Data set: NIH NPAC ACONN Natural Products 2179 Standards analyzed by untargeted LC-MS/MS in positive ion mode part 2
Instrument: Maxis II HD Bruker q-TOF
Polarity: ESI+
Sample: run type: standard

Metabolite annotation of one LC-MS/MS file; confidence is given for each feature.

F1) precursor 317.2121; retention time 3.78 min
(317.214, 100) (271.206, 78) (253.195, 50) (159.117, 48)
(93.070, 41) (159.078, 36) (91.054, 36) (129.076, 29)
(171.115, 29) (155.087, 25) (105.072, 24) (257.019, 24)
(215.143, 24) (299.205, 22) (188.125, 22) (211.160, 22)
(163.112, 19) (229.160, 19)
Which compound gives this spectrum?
Ion formula C20H29O3+; adduct and structure open. (p = 0.99)

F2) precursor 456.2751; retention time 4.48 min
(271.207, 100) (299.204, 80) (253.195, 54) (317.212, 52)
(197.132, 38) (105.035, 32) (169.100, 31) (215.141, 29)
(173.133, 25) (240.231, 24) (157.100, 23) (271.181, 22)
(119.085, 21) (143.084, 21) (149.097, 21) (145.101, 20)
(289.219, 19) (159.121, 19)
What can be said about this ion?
Ion formula C27H38NO5+; adduct and structure open. (p = 0.98)

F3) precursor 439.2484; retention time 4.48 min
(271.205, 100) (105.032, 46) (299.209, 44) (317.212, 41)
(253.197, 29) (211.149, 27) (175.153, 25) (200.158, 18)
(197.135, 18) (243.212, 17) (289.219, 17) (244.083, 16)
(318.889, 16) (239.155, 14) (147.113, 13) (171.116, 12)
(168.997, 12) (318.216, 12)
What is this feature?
Ion formula C27H35O5+; adduct and structure open. (p = 0.92).
Candidates, with the chance of each: 23% C=C1C(O)C(OC(=O)c2ccccc2)C2C(C)(C(=O)O)CCCC2(C)C1CCC(C)=CCO as [M+H-H2O]+; 14% 4-epi-scopadulcic acid B, CC12CCC3(C1)C(CC2=O)CC(OC(=O)c1ccccc1)C1C(C)(C(=O)O)CCCC13C as [M+H]+; 63% something else

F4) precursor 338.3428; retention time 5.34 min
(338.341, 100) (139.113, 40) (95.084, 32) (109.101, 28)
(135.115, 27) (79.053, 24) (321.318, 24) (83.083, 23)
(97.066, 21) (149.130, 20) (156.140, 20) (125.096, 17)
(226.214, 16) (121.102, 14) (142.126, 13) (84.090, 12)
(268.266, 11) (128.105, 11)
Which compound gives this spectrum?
Ion formula C22H44NO+; adduct and structure open. (p = 0.93)
